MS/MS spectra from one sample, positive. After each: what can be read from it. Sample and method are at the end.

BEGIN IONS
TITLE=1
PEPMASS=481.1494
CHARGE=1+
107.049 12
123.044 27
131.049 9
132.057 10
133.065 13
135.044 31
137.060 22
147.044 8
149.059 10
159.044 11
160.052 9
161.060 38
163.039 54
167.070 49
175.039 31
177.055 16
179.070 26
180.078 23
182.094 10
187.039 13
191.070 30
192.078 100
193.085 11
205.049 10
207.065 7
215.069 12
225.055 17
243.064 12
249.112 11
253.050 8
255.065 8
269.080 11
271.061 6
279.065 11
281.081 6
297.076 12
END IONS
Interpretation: C26H25O9+; most likely C26H24O9 as [M+H]+. No structure assigned. RT = 9.6 min.
Annotated peaks: m/z 107.049 C7H7O+; m/z 123.044 C7H7O2+; m/z 131.049 C9H7O+; m/z 133.065 C9H9O+; m/z 135.044 C8H7O2+; m/z 137.060 C8H9O2+; m/z 147.044 C9H7O2+; m/z 149.059 C9H9O2+; m/z 159.044 C10H7O2+; m/z 161.060 C10H9O2+; m/z 163.039 C9H7O3+; m/z 167.070 C9H11O3+; m/z 175.039 C10H7O3+; m/z 177.055 C10H9O3+; m/z 179.070 C10H11O3+; m/z 180.078 C10H12O3+•; m/z 182.094 C10H14O3+•; m/z 187.039 C11H7O3+; m/z 191.070 C11H11O3+; m/z 192.078 C11H12O3+•; m/z 193.085 C11H13O3+; m/z 205.049 C11H9O4+; m/z 207.065 C11H11O4+; m/z 215.069 C13H11O3+; m/z 225.055 C14H9O3+; m/z 243.064 C14H11O4+; m/z 249.112 C14H17O4+; m/z 253.050 C15H9O4+; m/z 255.065 C15H11O4+; m/z 269.080 C16H13O4+; m/z 271.061 C15H11O5+; m/z 279.065 C17H11O4+; m/z 281.081 C17H13O4+; m/z 297.076 C17H13O5+ loss of C9H12O4

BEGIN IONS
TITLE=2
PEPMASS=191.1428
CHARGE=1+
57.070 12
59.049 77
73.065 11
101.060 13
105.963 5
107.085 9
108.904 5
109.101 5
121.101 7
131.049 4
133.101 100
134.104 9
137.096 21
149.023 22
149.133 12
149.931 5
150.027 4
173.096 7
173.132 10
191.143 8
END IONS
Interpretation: Ion formula C13H19O+; adduct and structure open. RT = 9.6 min.
Annotated peaks: m/z 57.070 C4H9+ loss of C9H10O; m/z 59.049 C3H7O+ loss of C10H12; m/z 73.065 C4H9O+ loss of C9H10; m/z 107.085 C8H11+ loss of C5H8O; m/z 109.101 C8H13+ loss of C5H6O; m/z 121.101 C9H13+ loss of C4H6O; m/z 133.101 C10H13+ loss of C3H6O; m/z 137.096 C9H13O+ loss of C4H6; m/z 149.133 C11H17+ loss of C2H2O; m/z 173.132 C13H17+ loss of H2O; m/z 191.143 precursor

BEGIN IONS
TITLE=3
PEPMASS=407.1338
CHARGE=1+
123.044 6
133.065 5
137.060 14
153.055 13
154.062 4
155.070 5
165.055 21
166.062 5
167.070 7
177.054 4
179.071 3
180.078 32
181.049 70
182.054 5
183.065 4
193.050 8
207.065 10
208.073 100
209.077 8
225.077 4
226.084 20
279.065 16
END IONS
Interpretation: C20H23O9+; most likely C20H22O9 as [M+H]+. No structure assigned. RT = 9.7 min.
Annotated peaks: m/z 123.044 C7H7O2+; m/z 133.065 C9H9O+; m/z 137.060 C8H9O2+; m/z 153.055 C8H9O3+; m/z 155.070 C8H11O3+; m/z 165.055 C9H9O3+; m/z 167.070 C9H11O3+; m/z 177.054 C10H9O3+; m/z 180.078 C10H12O3+•; m/z 181.049 C9H9O4+; m/z 183.065 C9H11O4+; m/z 193.050 C10H9O4+; m/z 207.065 C11H11O4+; m/z 208.073 C11H12O4+•; m/z 226.084 C11H14O5+•; m/z 279.065 C17H11O4+ loss of C3H12O5
Chance of each structure for C20H22O9 [M+H]+: COc1cc(C(=O)C(CO)Oc2c(OC)cc(C=O)cc2OC)cc(OC)c1O (in silico) (13%); something else (87%)

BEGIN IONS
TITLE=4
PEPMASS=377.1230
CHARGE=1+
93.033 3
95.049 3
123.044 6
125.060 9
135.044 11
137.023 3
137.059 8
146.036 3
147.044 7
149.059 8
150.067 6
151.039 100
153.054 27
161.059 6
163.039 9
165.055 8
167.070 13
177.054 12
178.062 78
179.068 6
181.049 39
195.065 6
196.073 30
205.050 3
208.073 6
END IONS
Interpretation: C19H21O8+; most likely C19H20O8 as [M+H]+. No structure assigned. RT = 9.7 min.
Annotated peaks: m/z 123.044 C7H7O2+; m/z 125.060 C7H9O2+; m/z 135.044 C8H7O2+; m/z 137.059 C8H9O2+; m/z 147.044 C9H7O2+; m/z 149.059 C9H9O2+; m/z 151.039 C8H7O3+; m/z 153.054 C8H9O3+; m/z 161.059 C10H9O2+; m/z 163.039 C9H7O3+; m/z 165.055 C9H9O3+; m/z 167.070 C9H11O3+; m/z 177.054 C10H9O3+; m/z 178.062 C10H10O3+•; m/z 181.049 C9H9O4+ loss of C10H12O4; m/z 195.065 C10H11O4+ loss of C9H10O4; m/z 196.073 C10H12O4+•

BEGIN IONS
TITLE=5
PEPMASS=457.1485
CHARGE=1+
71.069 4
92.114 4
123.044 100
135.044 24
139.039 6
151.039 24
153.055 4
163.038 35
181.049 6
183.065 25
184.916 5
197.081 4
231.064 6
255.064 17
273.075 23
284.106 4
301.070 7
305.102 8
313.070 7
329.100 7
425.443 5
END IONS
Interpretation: C24H25O9+; most likely C24H24O9 as [M+H]+. No structure assigned. RT = 9.7 min.
Annotated peaks: m/z 123.044 C7H7O2+; m/z 135.044 C8H7O2+; m/z 139.039 C7H7O3+; m/z 151.039 C8H7O3+; m/z 153.055 C8H9O3+; m/z 163.038 C9H7O3+; m/z 181.049 C9H9O4+; m/z 183.065 C9H11O4+; m/z 197.081 C10H13O4+; m/z 231.064 C13H11O4+; m/z 255.064 C15H11O4+; m/z 273.075 C15H13O5+ loss of C9H12O4; m/z 301.070 C16H13O6+ loss of C8H12O3; m/z 305.102 C16H17O6+ loss of C8H8O3; m/z 313.070 C17H13O6+ loss of C7H12O3; m/z 329.100 C18H17O6+ loss of C6H8O3

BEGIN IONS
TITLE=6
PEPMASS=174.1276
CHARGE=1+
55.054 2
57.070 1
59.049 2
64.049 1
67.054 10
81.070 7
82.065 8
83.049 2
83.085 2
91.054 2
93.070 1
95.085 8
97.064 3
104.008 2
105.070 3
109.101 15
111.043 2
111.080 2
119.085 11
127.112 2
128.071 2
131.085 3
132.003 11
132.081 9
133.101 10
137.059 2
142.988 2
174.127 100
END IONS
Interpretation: Ion formula C12H16N+; adduct and structure open. RT = 9.7 min.
Annotated peaks: m/z 55.054 C4H7+ loss of C8H9N; m/z 57.070 C4H9+ loss of C8H7N; m/z 67.054 C5H7+ loss of C7H9N; m/z 81.070 C6H9+ loss of C6H7N; m/z 82.065 C5H8N+ loss of C7H8; m/z 83.085 C6H11+ loss of C6H5N; m/z 91.054 C7H7+ loss of C5H9N; m/z 93.070 C7H9+ loss of C5H7N; m/z 95.085 C7H11+ loss of C5H5N; m/z 105.070 C8H9+ loss of C4H7N; m/z 109.101 C8H13+ loss of C4H3N; m/z 119.085 C9H11+ loss of C3H5N; m/z 131.085 C10H11+ loss of C2H5N; m/z 132.081 C9H10N+ loss of C3H6; m/z 133.101 C10H13+ loss of C2H3N; m/z 174.127 precursor

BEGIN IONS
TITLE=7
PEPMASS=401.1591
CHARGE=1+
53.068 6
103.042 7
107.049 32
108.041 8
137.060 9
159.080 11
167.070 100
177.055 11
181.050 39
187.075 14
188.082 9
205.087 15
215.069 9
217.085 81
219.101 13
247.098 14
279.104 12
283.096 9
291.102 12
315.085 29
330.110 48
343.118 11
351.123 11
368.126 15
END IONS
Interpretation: Best structure, with high confidence: syringaresinol, COc1cc(C2OCC3C(c4cc(OC)c(O)c(OC)c4)OCC23)cc(OC)c1O (C22H26O8, [M+H-H2O]+). Class: Furanoid lignans. RT = 9.8 min.
Annotated peaks: m/z 107.049 C7H7O+; m/z 137.060 C8H9O2+; m/z 159.080 C11H11O+; m/z 167.070 C9H11O3+; m/z 177.055 C10H9O3+; m/z 181.050 C9H9O4+; m/z 187.075 C12H11O2+; m/z 205.087 C12H13O3+ loss of C10H12O4; m/z 215.069 C13H11O3+ loss of C9H14O4; m/z 217.085 C13H13O3+ loss of C9H12O4; m/z 219.101 C13H15O3+ loss of C9H10O4; m/z 247.098 C14H15O4+ loss of C8H10O3; m/z 283.096 C17H15O4+ loss of C5H10O3; m/z 291.102 C19H15O3+ loss of C3H10O4; m/z 315.085 C17H15O6+ loss of C5H10O; m/z 330.110 C18H18O6+•; m/z 343.118 C19H19O6+ loss of C3H6O; m/z 351.123 C21H19O5+ loss of CH6O2; m/z 368.126 C21H20O6+•
Chance of each structure for C22H26O8 [M+H-H2O]+: syringaresinol, COc1cc(C2OCC3C(c4cc(OC)c(O)c(OC)c4)OCC23)cc(OC)c1O (93%); something else (7%)

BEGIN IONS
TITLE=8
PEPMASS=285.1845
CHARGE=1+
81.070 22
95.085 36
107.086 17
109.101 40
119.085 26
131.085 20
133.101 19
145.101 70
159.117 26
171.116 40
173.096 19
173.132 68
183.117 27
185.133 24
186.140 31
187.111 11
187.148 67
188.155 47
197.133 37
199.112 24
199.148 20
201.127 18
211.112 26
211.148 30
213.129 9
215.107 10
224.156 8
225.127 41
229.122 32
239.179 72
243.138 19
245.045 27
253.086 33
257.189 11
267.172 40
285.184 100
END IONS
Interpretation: Ion formula C19H25O2+; adduct and structure open. RT = 9.8 min.
Annotated peaks: m/z 81.070 C6H9+; m/z 95.085 C7H11+ loss of C12H14O2; m/z 107.086 C8H11+ loss of C11H14O2; m/z 109.101 C8H13+ loss of C11H12O2; m/z 119.085 C9H11+ loss of C10H14O2; m/z 131.085 C10H11+ loss of C9H14O2; m/z 133.101 C10H13+ loss of C9H12O2; m/z 145.101 C11H13+ loss of C8H12O2; m/z 159.117 C12H15+ loss of C7H10O2; m/z 171.116 C13H15+ loss of C6H10O2; m/z 173.096 C12H13O+ loss of C7H12O; m/z 173.132 C13H17+ loss of C6H8O2; m/z 183.117 C14H15+ loss of C5H10O2; m/z 185.133 C14H17+ loss of C5H8O2; m/z 186.140 C14H18+•; m/z 187.111 C13H15O+ loss of C6H10O; m/z 187.148 C14H19+ loss of C5H6O2; m/z 188.155 C14H20+•; m/z 197.133 C15H17+ loss of C4H8O2; m/z 199.112 C14H15O+ loss of C5H10O; m/z 199.148 C15H19+ loss of C4H6O2; m/z 201.127 C14H17O+ loss of C5H8O; m/z 211.112 C15H15O+ loss of C4H10O; m/z 211.148 C16H19+ loss of C3H6O2; m/z 215.107 C14H15O2+ loss of C5H10; m/z 224.156 C17H20+•; m/z 225.127 C16H17O+ loss of C3H8O; m/z 229.122 C15H17O2+ loss of C4H8; m/z 239.179 C18H23+ loss of CH2O2; m/z 243.138 C16H19O2+ loss of C3H6; m/z 257.189 C18H25O+ loss of CO; m/z 285.184 precursor

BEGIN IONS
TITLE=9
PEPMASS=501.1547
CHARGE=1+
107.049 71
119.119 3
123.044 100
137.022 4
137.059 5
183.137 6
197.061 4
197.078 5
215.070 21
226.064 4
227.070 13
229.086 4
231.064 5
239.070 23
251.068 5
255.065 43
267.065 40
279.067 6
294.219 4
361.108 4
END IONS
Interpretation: C29H25O8+; most likely C29H24O8 as [M+H]+. No structure assigned. RT = 9.8 min.
Annotated peaks: m/z 107.049 C7H7O+; m/z 123.044 C7H7O2+; m/z 137.059 C8H9O2+; m/z 215.070 C13H11O3+; m/z 227.070 C14H11O3+; m/z 229.086 C14H13O3+; m/z 231.064 C13H11O4+; m/z 239.070 C15H11O3+; m/z 255.065 C15H11O4+; m/z 267.065 C16H11O4+; m/z 361.108 C22H17O5+ loss of C7H8O3
Chance of each structure for C29H24O8 [M+H]+: Oc1ccc(C2Oc3cc(O)ccc3C(c3c(O)cc(O)cc3C=Cc3ccc(O)c(O)c3)C2O)cc1 (18%); something else (82%)

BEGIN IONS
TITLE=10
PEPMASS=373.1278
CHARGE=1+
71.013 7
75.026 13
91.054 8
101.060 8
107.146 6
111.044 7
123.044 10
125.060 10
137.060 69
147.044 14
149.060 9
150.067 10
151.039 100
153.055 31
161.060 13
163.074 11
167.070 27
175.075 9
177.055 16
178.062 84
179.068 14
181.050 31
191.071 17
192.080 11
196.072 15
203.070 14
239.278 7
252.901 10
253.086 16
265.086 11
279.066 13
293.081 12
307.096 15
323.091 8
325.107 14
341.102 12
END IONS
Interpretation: Tentative composition C20H21O7+. RT = 9.8 min.
Annotated peaks: m/z 71.013 C3H3O2+; m/z 91.054 C7H7+; m/z 101.060 C5H9O2+; m/z 111.044 C6H7O2+; m/z 123.044 C7H7O2+; m/z 125.060 C7H9O2+; m/z 137.060 C8H9O2+; m/z 147.044 C9H7O2+; m/z 149.060 C9H9O2+; m/z 150.067 C9H10O2+•; m/z 151.039 C8H7O3+; m/z 153.055 C8H9O3+; m/z 161.060 C10H9O2+; m/z 163.074 C10H11O2+; m/z 167.070 C9H11O3+; m/z 175.075 C11H11O2+ loss of C9H10O5; m/z 177.055 C10H9O3+ loss of C10H12O4; m/z 178.062 C10H10O3+•; m/z 181.050 C9H9O4+ loss of C11H12O3; m/z 191.071 C11H11O3+ loss of C9H10O4; m/z 196.072 C10H12O4+•; m/z 203.070 C12H11O3+ loss of C8H10O4; m/z 253.086 C16H13O3+ loss of C4H8O4; m/z 265.086 C17H13O3+ loss of C3H8O4; m/z 279.066 C17H11O4+ loss of C3H10O3; m/z 293.081 C18H13O4+ loss of C2H8O3; m/z 307.096 C19H15O4+ loss of CH6O3; m/z 323.091 C19H15O5+ loss of CH6O2; m/z 325.107 C19H17O5+ loss of CH4O2; m/z 341.102 C19H17O6+ loss of CH4O
Chance of each structure for C20H20O7 [M+H]+: COc1cc(C2OC(=O)C3C(c4ccc(O)c(OC)c4)OCC23)ccc1O (18%); something else (82%)

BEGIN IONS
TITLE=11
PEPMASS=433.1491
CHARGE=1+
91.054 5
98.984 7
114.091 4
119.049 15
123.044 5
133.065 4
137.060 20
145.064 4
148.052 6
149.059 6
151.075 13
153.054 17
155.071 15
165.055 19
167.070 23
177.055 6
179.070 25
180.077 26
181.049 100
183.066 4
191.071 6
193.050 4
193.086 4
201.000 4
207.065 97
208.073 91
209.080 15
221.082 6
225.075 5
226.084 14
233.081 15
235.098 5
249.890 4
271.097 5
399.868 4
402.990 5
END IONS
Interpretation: C22H25O9+; most likely C22H24O9 as [M+H]+. No structure assigned. Class: Organooxygen compounds. RT = 9.8 min.
Annotated peaks: m/z 91.054 C7H7+; m/z 119.049 C8H7O+; m/z 123.044 C7H7O2+; m/z 133.065 C9H9O+; m/z 137.060 C8H9O2+; m/z 145.064 C10H9O+; m/z 149.059 C9H9O2+; m/z 151.075 C9H11O2+; m/z 153.054 C8H9O3+; m/z 155.071 C8H11O3+; m/z 165.055 C9H9O3+; m/z 167.070 C9H11O3+; m/z 177.055 C10H9O3+; m/z 179.070 C10H11O3+; m/z 180.077 C10H12O3+•; m/z 181.049 C9H9O4+; m/z 191.071 C11H11O3+; m/z 193.050 C10H9O4+; m/z 207.065 C11H11O4+; m/z 208.073 C11H12O4+•; m/z 209.080 C11H13O4+; m/z 221.082 C12H13O4+; m/z 225.075 C11H13O5+; m/z 226.084 C11H14O5+•; m/z 233.081 C13H13O4+; m/z 271.097 C16H15O4+ loss of C6H10O5
Chance of each structure for C22H24O9 [M+H]+: COc1cc(C(=O)C(CO)Oc2c(OC)cc(C=CC=O)cc2OC)cc(OC)c1O (in silico) (16%); COc1cc(C(C)=O)ccc1OC(CO)C(=O)c1cc(OC)c(OC(C)=O)c(OC)c1 (6%); something else (78%)

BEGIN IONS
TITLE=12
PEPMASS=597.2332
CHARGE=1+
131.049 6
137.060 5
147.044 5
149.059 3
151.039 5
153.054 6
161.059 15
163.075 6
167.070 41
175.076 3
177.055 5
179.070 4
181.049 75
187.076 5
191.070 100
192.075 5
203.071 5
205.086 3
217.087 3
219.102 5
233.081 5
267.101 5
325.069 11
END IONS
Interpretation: Level 3: related to the [M+H]+ ion of HDPP-syringaresinol, COc1cc(C(=O)C(CO)Oc2c(OC)cc(C3OCC4C(c5cc(OC)c(O)c(OC)c5)OCC34)cc2OC)cc(OC)c1O, with -CH2O2 (-46.0055 Da). (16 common, 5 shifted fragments) Ion C32H37O11+, neutral C32H36O11. The scaffold is a hypothesis. RT = 9.8 min.
Annotated peaks: m/z 131.049 C9H7O+; m/z 137.060 C8H9O2+; m/z 149.059 C9H9O2+; m/z 151.039 C8H7O3+; m/z 153.054 C8H9O3+; m/z 161.059 C10H9O2+; m/z 163.075 C10H11O2+; m/z 167.070 C9H11O3+; m/z 175.076 C11H11O2+; m/z 179.070 C10H11O3+; m/z 181.049 C9H9O4+; m/z 187.076 C12H11O2+; m/z 191.070 C11H11O3+; m/z 203.071 C12H11O3+; m/z 205.086 C12H13O3+; m/z 217.087 C13H13O3+; m/z 219.102 C13H15O3+; m/z 233.081 C13H13O4+; m/z 267.101 C17H15O3+

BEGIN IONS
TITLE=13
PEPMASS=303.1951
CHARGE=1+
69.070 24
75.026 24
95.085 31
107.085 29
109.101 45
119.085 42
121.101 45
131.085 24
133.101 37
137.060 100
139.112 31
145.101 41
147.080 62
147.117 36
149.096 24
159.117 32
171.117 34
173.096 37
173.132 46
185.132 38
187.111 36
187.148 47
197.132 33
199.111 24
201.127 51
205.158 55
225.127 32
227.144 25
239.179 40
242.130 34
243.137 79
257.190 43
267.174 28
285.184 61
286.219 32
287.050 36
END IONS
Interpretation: Ion formula C19H27O3+; adduct and structure open. RT = 9.8 min.
Annotated peaks: m/z 69.070 C5H9+; m/z 95.085 C7H11+; m/z 107.085 C8H11+ loss of C11H16O3; m/z 109.101 C8H13+ loss of C11H14O3; m/z 119.085 C9H11+ loss of C10H16O3; m/z 121.101 C9H13+ loss of C10H14O3; m/z 131.085 C10H11+ loss of C9H16O3; m/z 133.101 C10H13+ loss of C9H14O3; m/z 137.060 C8H9O2+ loss of C11H18O; m/z 139.112 C9H15O+ loss of C10H12O2; m/z 145.101 C11H13+ loss of C8H14O3; m/z 147.080 C10H11O+ loss of C9H16O2; m/z 147.117 C11H15+ loss of C8H12O3; m/z 149.096 C10H13O+ loss of C9H14O2; m/z 159.117 C12H15+ loss of C7H12O3; m/z 171.117 C13H15+ loss of C6H12O3; m/z 173.096 C12H13O+ loss of C7H14O2; m/z 173.132 C13H17+ loss of C6H10O3; m/z 185.132 C14H17+ loss of C5H10O3; m/z 187.111 C13H15O+ loss of C6H12O2; m/z 187.148 C14H19+ loss of C5H8O3; m/z 197.132 C15H17+ loss of C4H10O3; m/z 199.111 C14H15O+ loss of C5H12O2; m/z 201.127 C14H17O+ loss of C5H10O2; m/z 205.158 C14H21O+ loss of C5H6O2; m/z 225.127 C16H17O+ loss of C3H10O2; m/z 227.144 C16H19O+ loss of C3H8O2; m/z 239.179 C18H23+ loss of CH2O2 + H2O; m/z 242.130 C16H18O2+•; m/z 243.137 C16H19O2+ loss of C3H8O; m/z 257.190 C18H25O+ loss of CH2O2; m/z 267.174 C19H23O+ loss of 2 H2O; m/z 285.184 C19H25O2+ loss of H2O

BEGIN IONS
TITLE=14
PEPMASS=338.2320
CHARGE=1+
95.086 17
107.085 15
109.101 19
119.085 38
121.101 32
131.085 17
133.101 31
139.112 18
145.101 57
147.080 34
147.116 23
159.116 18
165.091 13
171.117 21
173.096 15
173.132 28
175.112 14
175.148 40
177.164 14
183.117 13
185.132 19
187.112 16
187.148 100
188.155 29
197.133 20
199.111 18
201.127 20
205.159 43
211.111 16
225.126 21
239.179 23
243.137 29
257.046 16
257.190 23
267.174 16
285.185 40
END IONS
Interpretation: C19H32NO4+; most likely C19H28O4 as [M+NH4]+. No structure assigned. RT = 9.9 min.
Annotated peaks: m/z 95.086 C7H11+; m/z 107.085 C8H11+; m/z 109.101 C8H13+; m/z 119.085 C9H11+; m/z 121.101 C9H13+; m/z 131.085 C10H11+; m/z 133.101 C10H13+; m/z 139.112 C9H15O+ loss of C10H17NO3; m/z 145.101 C11H13+ loss of C8H19NO4; m/z 147.080 C10H11O+ loss of C9H21NO3; m/z 147.116 C11H15+ loss of C8H17NO4; m/z 159.116 C12H15+ loss of C7H17NO4; m/z 165.091 C10H13O2+ loss of C9H19NO2; m/z 171.117 C13H15+ loss of C6H17NO4; m/z 173.096 C12H13O+ loss of C7H19NO3; m/z 173.132 C13H17+ loss of C6H15NO4; m/z 175.112 C12H15O+ loss of C7H17NO3; m/z 175.148 C13H19+ loss of C6H13NO4; m/z 177.164 C13H21+ loss of C6H11NO4; m/z 183.117 C14H15+ loss of C5H17NO4; m/z 185.132 C14H17+ loss of C5H15NO4; m/z 187.148 C14H19+ loss of C5H13NO4; m/z 188.155 C14H20+•; m/z 205.159 C14H21O+ loss of C5H11NO3; m/z 225.126 C16H17O+ loss of C3H15NO3; m/z 239.179 C18H23+ loss of CH9NO4; m/z 243.137 C16H19O2+ loss of C3H13NO2; m/z 257.190 C18H25O+ loss of CH7NO3; m/z 267.174 C19H23O+ loss of H9NO3; m/z 285.185 C19H25O2+ loss of 2 H2O + NH3

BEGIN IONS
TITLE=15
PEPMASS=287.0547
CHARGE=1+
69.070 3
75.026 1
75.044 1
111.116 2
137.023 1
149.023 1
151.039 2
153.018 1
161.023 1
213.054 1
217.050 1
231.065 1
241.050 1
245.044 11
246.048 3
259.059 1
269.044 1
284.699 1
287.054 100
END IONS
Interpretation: Ion formula C15H11O6+; adduct and structure open. RT = 9.9 min.
Annotated peaks: m/z 137.023 C7H5O3+ loss of C8H6O3; m/z 149.023 C8H5O3+ loss of C7H6O3; m/z 151.039 C8H7O3+ loss of C7H4O3; m/z 153.018 C7H5O4+ loss of C8H6O2; m/z 161.023 C9H5O3+ loss of C6H6O3; m/z 213.054 C13H9O3+ loss of C2H2O3; m/z 217.050 C12H9O4+ loss of C3H2O2; m/z 231.065 C13H11O4+ loss of C2O2; m/z 241.050 C14H9O4+ loss of CH2O2; m/z 245.044 C13H9O5+ loss of C2H2O; m/z 259.059 C14H11O5+ loss of CO; m/z 269.044 C15H9O5+ loss of H2O; m/z 287.054 precursor

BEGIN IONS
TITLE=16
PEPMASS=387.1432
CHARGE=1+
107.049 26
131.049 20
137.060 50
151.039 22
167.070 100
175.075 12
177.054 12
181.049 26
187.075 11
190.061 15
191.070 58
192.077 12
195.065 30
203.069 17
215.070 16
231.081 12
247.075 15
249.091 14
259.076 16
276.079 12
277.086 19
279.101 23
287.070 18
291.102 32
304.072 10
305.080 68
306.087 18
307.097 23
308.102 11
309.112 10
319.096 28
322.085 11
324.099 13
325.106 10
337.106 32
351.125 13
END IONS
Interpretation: Ion formula C21H23O7+; adduct and structure open. RT = 9.9 min.
Annotated peaks: m/z 107.049 C7H7O+; m/z 131.049 C9H7O+; m/z 137.060 C8H9O2+; m/z 151.039 C8H7O3+; m/z 167.070 C9H11O3+; m/z 175.075 C11H11O2+; m/z 177.054 C10H9O3+; m/z 181.049 C9H9O4+; m/z 187.075 C12H11O2+; m/z 191.070 C11H11O3+ loss of C10H12O4; m/z 192.077 C11H12O3+•; m/z 195.065 C10H11O4+ loss of C11H12O3; m/z 203.069 C12H11O3+ loss of C9H12O4; m/z 215.070 C13H11O3+ loss of C8H12O4; m/z 249.091 C17H13O2+ loss of C4H10O5; m/z 259.076 C18H11O2+ loss of C3H12O5; m/z 276.079 C18H12O3+•; m/z 277.086 C18H13O3+ loss of C3H10O4; m/z 279.101 C18H15O3+ loss of C3H8O4; m/z 287.070 C19H11O3+ loss of C2H12O4; m/z 291.102 C19H15O3+ loss of C2H8O4; m/z 304.072 C19H12O4+•; m/z 305.080 C19H13O4+ loss of C2H10O3; m/z 306.087 C19H14O4+•; m/z 307.097 C19H15O4+ loss of C2H8O3; m/z 309.112 C19H17O4+ loss of C2H6O3; m/z 319.096 C20H15O4+ loss of CH8O3; m/z 322.085 C19H14O5+•; m/z 324.099 C19H16O5+•; m/z 325.106 C19H17O5+ loss of C2H6O2; m/z 337.106 C20H17O5+ loss of CH6O2

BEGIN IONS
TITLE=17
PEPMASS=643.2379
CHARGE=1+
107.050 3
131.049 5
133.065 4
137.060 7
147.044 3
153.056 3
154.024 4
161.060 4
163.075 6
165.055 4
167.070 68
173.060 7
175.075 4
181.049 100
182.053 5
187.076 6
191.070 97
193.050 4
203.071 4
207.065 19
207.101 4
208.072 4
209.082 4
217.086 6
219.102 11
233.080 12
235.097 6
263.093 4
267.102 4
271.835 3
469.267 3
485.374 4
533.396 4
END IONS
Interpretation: Neutral formula C33H38O13 ([M+H]+); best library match HDPP-syringaresinol, SMILES COc1cc(C(=O)C(CO)Oc2c(OC)cc(C3OCC4C(c5cc(OC)c(O)c(OC)c5)OCC34)cc2OC)cc(OC)c1O. RT = 9.9 min.
Annotated peaks: m/z 107.050 C7H7O+; m/z 131.049 C9H7O+; m/z 133.065 C9H9O+; m/z 137.060 C8H9O2+; m/z 161.060 C10H9O2+; m/z 163.075 C10H11O2+; m/z 165.055 C9H9O3+; m/z 167.070 C9H11O3+; m/z 173.060 C11H9O2+; m/z 175.075 C11H11O2+; m/z 181.049 C9H9O4+ (*C(=O)c1cc(OC)c(O)c(OC)c1); m/z 187.076 C12H11O2+; m/z 191.070 C11H11O3+; m/z 203.071 C12H11O3+; m/z 207.065 C11H11O4+; m/z 217.086 C13H13O3+; m/z 219.102 C13H15O3+; m/z 233.080 C13H13O4+; m/z 235.097 C13H15O4+; m/z 267.102 C17H15O3+

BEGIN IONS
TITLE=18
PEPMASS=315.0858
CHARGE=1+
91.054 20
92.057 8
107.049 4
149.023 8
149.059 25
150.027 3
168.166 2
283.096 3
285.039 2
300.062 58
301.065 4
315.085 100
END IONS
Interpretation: C17H15O6+; most likely C17H14O6 as [M+H]+. No structure assigned. RT = 9.9 min.
Annotated peaks: m/z 91.054 C7H7+; m/z 107.049 C7H7O+; m/z 149.023 C8H5O3+ loss of C9H10O3; m/z 149.059 C9H9O2+ loss of C8H6O4; m/z 285.039 C15H9O6+ loss of C2H6; m/z 300.062 C16H12O6+•; m/z 315.085 precursor

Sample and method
The study covers: Aspergillaceae sp., Meruliaceae sp.
Instrument: Q Exactive Plus
Material: unwetted wood shavings
Extract: 50/50 methanol/water
Dataset: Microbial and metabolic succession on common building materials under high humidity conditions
